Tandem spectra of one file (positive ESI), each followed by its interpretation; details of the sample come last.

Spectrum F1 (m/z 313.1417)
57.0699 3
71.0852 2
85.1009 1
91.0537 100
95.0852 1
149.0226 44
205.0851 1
Benzyl butyl phthalate, CCCCOC(=O)c1ccccc1C(=O)OCc1ccccc1 or a close isomer (C19H20O4, [M+H]+). Class: Benzene and substituted derivatives. RT 605 s.
Fragment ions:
  149.0226: C8H5O3+ loss of C11H16O
  91.0537: C7H7+
Candidates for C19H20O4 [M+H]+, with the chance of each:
  Benzyl butyl phthalate, CCCCOC(=O)c1ccccc1C(=O)OCc1ccccc1: 94%
  something else: 6%

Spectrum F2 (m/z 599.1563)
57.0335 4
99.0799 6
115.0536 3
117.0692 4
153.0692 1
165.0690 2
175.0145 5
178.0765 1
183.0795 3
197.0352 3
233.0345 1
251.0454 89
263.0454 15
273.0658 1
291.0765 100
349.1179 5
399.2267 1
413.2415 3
Likely formula C30H32O9P2 ([M+H]+, ion C30H33O9P2+). RT 609 s.
Fragment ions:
  349.1179: C18H22O5P+
  291.0765: C15H16O4P+
  263.0454: C13H12O4P+
  251.0454: C12H12O4P+
  175.0145: C6H8O4P+
  99.0799: C6H11O+
  57.0335: C3H5O+
Candidates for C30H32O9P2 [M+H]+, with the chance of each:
  CC(COP(=O)(Oc1ccccc1)Oc1ccccc1)OC(C)COP(=O)(Oc1ccccc1)Oc1ccccc1: 11%
  O=P(OCCCOCCCOP(=O)(Oc1ccccc1)Oc1ccccc1)(Oc1ccccc1)Oc1ccccc1 (in silico): 6%
  CC(COCC(C)OP(=O)(Oc1ccccc1)Oc1ccccc1)OP(=O)(Oc1ccccc1)Oc1ccccc1 (in silico): 4%
  something else: 79%

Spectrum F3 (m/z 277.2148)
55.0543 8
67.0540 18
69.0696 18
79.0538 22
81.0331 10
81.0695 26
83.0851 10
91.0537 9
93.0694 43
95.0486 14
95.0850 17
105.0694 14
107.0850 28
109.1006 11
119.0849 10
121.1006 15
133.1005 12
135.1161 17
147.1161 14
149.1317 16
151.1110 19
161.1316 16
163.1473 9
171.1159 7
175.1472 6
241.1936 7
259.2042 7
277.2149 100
The ion is C18H29O2+. RT 606 s.
Fragment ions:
  277.2149: C18H29O2+ precursor
  259.2042: C18H27O+ loss of H2O
  241.1936: C18H25+ loss of 2 H2O
  175.1472: C13H19+ loss of C5H10O2
  163.1473: C12H19+ loss of C6H10O2
  161.1316: C12H17+ loss of C6H12O2
  151.1110: C10H15O+ loss of C8H14O
  149.1317: C11H17+ loss of C7H12O2
  147.1161: C11H15+ loss of C7H14O2
  135.1161: C10H15+ loss of C8H14O2
  133.1005: C10H13+ loss of C8H16O2
  121.1006: C9H13+ loss of C9H16O2
  119.0849: C9H11+ loss of C9H18O2
  109.1006: C8H13+ loss of C10H16O2
  107.0850: C8H11+ loss of C10H18O2
  105.0694: C8H9+ loss of C10H20O2
  95.0850: C7H11+ loss of C11H18O2
  95.0486: C6H7O+ loss of C12H22O
  93.0694: C7H9+ loss of C11H20O2
  91.0537: C7H7+ loss of C11H22O2
  83.0851: C6H11+ loss of C12H18O2
  81.0695: C6H9+ loss of C12H20O2
  81.0331: C5H5O+ loss of C13H24O
  79.0538: C6H7+ loss of C12H22O2
  69.0696: C5H9+
  67.0540: C5H7+
  55.0543: C4H7+

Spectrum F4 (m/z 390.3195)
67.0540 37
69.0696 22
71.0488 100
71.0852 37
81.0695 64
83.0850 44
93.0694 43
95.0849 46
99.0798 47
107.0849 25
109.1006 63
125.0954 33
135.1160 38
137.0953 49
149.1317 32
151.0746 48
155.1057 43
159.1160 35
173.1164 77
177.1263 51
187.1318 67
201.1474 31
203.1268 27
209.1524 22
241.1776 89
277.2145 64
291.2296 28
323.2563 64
Likely formula C21H40O5 ([M+NH4]+, ion C21H44NO5+). RT 609 s.
Fragment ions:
  323.2563: C20H35O3+ loss of CH9NO2
  291.2296: C19H31O2+ loss of C2H13NO3
  277.2145: C18H29O2+ loss of C3H15NO3
  209.1524: C13H21O2+ loss of C8H23NO3
  203.1268: C10H19O4+ loss of C11H25NO
  201.1474: C11H21O3+ loss of C10H23NO2
  187.1318: C10H19O3+
  177.1263: C12H17O+
  173.1164: C9H17O3+
  159.1160: C12H15+
  155.1057: C9H15O2+
  151.0746: C9H11O2+
  149.1317: C11H17+
  137.0953: C9H13O+
  135.1160: C10H15+
  125.0954: C8H13O+
  109.1006: C8H13+
  107.0849: C8H11+
  99.0798: C6H11O+
  95.0849: C7H11+
  93.0694: C7H9+
  83.0850: C6H11+
  81.0695: C6H9+
  71.0852: C5H11+
  71.0488: C4H7O+
  69.0696: C5H9+
  67.0540: C5H7+

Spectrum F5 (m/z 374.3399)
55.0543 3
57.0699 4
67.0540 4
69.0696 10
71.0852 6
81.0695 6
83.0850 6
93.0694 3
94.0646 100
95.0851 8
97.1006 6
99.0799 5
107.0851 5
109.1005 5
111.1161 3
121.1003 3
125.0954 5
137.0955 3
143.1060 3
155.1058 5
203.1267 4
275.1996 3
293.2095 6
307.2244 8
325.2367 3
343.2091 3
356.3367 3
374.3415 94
Likely formula C25H43NO ([M+H]+, ion C25H44NO+). RT 609 s.
Fragment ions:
  374.3415: C25H44NO+ precursor
  125.0954: C8H13O+
  109.1005: C8H13+
  107.0851: C8H11+
  99.0799: C6H11O+
  97.1006: C7H13+
  95.0851: C7H11+
  94.0646: C6H8N+
  83.0850: C6H11+
  81.0695: C6H9+
  71.0852: C5H11+
  69.0696: C5H9+
  67.0540: C5H7+
  57.0699: C4H9+
Candidates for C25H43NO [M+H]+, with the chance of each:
  N-phenylnonadecanamide, CCCCCCCCCCCCCCCCCCC(=O)Nc1ccccc1 (in silico): 12%
  something else: 88%

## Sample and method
Listed for the study as a whole: environmental samples, Synechococcus
Acquired on: Q Exactive Plus
Preparation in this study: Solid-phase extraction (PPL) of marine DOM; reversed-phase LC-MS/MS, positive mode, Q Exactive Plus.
Run details: material: algal extract; method: positive mode MS2, Q Exactive Plus
Study: DOM Inter-Laboratory-LCMS-2021-Lab030
Tags: DOM, Interlab study
